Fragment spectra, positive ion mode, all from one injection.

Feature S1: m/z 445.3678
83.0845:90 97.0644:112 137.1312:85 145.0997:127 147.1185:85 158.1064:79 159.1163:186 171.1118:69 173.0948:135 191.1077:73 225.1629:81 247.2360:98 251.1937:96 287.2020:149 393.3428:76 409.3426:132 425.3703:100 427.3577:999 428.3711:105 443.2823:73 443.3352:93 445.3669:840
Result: Composition C29H49O3+; not identified further. Estimated probability 0.96. It comes off at 7.5 min.
Ranked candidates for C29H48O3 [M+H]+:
- 23-methylergosta-7, 22-diene-3beta, 5alpha, 6beta-triol, CC(=CC(C)C1CCC2C3=CC(O)C4(O)CC(O)CCC4(C)C3CCC21C)C(C)C(C)C 0.14
- globosterol, CC(C)C(C)CC=CC(C)C1CCC2C3=CC(O)C4(O)CC(O)CCC4(C)C3CCC21C 0.08
- CCC(CCC(C)C1CCC2C1(C)CCC1C23C=CC2(CC(O)CCC12C)OO3)C(C)C 0.08
- CCC(CCC(C)C1CCC2C3=C(CCC21C)C1(C)CCC(O)CC12OC2C3O)C(C)C 0.04
- other 0.66

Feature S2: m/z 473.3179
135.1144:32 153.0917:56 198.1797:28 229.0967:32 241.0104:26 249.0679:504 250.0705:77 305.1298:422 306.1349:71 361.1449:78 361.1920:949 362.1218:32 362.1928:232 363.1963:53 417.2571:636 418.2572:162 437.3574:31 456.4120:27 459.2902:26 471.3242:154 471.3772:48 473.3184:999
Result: Ion C29H46O3P+, likely [M+H]+ of C29H45O3P; structure open. Class: Benzene and substituted derivatives. Estimated probability 0.91. It comes off at 8.3 min.
Ranked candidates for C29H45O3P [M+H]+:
- CC(C)(C)c1ccc(OP(C)(=O)Oc2ccc(C(C)(C)C)cc2C(C)(C)C)c(C(C)(C)C)c1 0.25
- bis(2,4-ditert-butylphenyl) methyl phosphite, COP(Oc1ccc(C(C)(C)C)cc1C(C)(C)C)Oc1ccc(C(C)(C)C)cc1C(C)(C)C 0.14
- Cc1cc(C(C)(C)C)c(OP(O)Oc2ccc(C(C)(C)C)cc2C(C)(C)C)c(C(C)(C)C)c1 0.11
- other 0.50

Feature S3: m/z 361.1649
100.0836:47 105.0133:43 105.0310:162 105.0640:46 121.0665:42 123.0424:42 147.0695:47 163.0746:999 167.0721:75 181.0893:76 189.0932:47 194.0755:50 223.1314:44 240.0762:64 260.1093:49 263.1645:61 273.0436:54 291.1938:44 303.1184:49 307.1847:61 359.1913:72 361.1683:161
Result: Main product ions: 263.1645 C16H23O3+, 163.0746 C10H11O2+. Composition C20H25O6+; not identified further. Estimated probability 0.94. It comes off at 3.2 min.

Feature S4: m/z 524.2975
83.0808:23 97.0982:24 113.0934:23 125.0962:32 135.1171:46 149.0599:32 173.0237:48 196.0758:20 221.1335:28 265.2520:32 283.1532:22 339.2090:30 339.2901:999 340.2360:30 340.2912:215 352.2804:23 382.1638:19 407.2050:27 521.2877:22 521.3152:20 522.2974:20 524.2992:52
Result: Composition C24H47NO9P+; not identified further. Estimated probability 1.00. It comes off at 5.7 min.

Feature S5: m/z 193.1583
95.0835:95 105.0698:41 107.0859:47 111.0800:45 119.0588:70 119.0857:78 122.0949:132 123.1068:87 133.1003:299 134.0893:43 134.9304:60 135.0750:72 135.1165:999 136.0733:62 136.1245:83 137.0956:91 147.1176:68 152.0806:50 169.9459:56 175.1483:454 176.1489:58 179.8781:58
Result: Fragments: 175.1483 C13H19+, 135.1165 C10H15+, 133.1003 C10H13+. Composition C13H21O+; not identified further. Estimated probability 0.98. It comes off at 3.7 min.
Ranked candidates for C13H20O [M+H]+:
- Ionone, CC(=O)C=CC1C(C)=CCCC1(C)C 0.44
- 1-(3-methyl-6-prop-1-en-2-ylcyclohex-2-en-1-yl)propan-2-one, C=C(C)C1CCC(C)=CC1CC(C)=O 0.05
- other 0.51

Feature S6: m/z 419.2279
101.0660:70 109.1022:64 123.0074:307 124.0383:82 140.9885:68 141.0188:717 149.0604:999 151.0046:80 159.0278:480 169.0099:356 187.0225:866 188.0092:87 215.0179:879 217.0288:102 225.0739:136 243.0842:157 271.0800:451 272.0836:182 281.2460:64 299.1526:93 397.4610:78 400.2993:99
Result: Fragments: 215.0179 C8H7O7+, 149.0604 C9H9O2+. Ion C20H35O9+, likely [M+H]+ of C20H34O9; structure open. Estimated probability 0.94. It comes off at 5.3 min.

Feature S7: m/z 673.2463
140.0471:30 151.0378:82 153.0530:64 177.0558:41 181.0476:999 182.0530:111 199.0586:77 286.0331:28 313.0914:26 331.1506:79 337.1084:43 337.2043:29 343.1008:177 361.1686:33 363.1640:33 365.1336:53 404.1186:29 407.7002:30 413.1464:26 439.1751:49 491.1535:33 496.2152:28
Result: Composition C32H42NaO14+; not identified further. Estimated probability 0.91. It comes off at 3.4 min.

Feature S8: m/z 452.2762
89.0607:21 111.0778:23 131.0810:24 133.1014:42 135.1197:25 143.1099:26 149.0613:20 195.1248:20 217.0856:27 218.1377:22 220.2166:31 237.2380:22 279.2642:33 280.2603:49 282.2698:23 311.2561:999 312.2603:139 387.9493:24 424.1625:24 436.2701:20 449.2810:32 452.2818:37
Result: Main product ions: 311.2561 C19H35O3+, 133.1014 C10H13+. Level 3: LPE 16:1 | C21H42NO7P | [M+H]+. Double-bond position and branching are not determined. It comes off at 5.2 min.

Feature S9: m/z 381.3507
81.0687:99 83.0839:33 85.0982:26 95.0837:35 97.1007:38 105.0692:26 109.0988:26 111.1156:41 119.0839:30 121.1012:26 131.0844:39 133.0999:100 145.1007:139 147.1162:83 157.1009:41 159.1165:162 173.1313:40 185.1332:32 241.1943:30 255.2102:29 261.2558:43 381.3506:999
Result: Composition C28H45+; not identified further. Estimated probability 0.97. It comes off at 8.1 min.

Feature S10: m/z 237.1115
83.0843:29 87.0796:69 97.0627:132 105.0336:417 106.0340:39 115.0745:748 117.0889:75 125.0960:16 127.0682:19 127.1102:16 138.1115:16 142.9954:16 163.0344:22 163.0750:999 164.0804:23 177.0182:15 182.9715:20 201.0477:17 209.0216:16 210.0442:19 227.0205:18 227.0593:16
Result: Ion C13H17O4+, likely [M+H]+ of C13H16O4; structure open. Estimated probability 0.91. It comes off at 4.1 min.

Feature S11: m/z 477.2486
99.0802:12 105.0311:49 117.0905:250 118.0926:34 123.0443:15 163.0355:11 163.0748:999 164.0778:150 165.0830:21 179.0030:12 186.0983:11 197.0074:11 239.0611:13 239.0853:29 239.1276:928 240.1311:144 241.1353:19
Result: Composition C26H37O8+; not identified further. Estimated probability 0.99. It comes off at 4.0 min.

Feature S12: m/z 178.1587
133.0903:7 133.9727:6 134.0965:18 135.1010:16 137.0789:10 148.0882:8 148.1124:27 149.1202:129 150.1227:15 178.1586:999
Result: Ion C12H20N+, likely [M+H]+ of C12H19N; structure open. Estimated probability 0.93. It comes off at 11.0 min.

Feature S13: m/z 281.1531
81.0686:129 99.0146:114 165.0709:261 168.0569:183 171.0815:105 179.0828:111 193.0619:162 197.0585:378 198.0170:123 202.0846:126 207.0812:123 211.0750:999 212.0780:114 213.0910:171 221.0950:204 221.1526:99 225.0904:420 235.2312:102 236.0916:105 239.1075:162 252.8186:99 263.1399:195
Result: Composition C19H21O2+; not identified further. Estimated probability 0.98. It comes off at 4.4 min.
Ranked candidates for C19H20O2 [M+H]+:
- 4-O-Methylhonokiol, C=CCc1ccc(O)c(-c2ccc(OC)c(CC=C)c2)c1 0.46
- [1,1'-Biphenyl]-4-ol, 2'-methoxy-3,5'-di-2-propenyl-, C=CCc1ccc(OC)c(-c2ccc(O)c(CC=C)c2)c1 0.04
- 2-[4-methoxy-3-[(Z)-prop-1-enyl]phenyl]-4-prop-2-enylphenol, C=CCc1ccc(O)c(-c2ccc(OC)c(C=CC)c2)c1 0.04
- 2-(2-methoxy-5-prop-2-enylphenyl)-4-prop-2-enylphenol, C=CCc1ccc(O)c(-c2cc(CC=C)ccc2OC)c1 0.03
- other 0.43

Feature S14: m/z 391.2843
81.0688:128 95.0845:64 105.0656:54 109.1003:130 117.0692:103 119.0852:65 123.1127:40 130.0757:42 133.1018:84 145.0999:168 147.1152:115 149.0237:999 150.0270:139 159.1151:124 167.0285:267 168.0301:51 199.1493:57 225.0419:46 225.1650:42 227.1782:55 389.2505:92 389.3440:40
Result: Peaks explained: 149.0237 C8H5O3+, 109.1003 C8H13+, 81.0688 C6H9+. Composition C24H39O4+; not identified further. Class: Benzene and substituted derivatives. Estimated probability 0.99. It comes off at 8.3 min.

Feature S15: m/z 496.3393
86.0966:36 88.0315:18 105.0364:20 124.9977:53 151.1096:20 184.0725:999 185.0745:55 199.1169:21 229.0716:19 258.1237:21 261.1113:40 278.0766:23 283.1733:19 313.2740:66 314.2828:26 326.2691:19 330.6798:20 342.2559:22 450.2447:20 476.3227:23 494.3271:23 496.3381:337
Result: Peaks explained: 313.2740 C19H37O3+, 184.0725 C5H15NO4P+. Composition C24H51NO7P+; not identified further. Estimated probability 0.95. It comes off at 5.7 min.

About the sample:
Source: Homo sapiens
Mass spectrometer: maXis
This injection: material: feces
Title: Danone fermentation study
Accession: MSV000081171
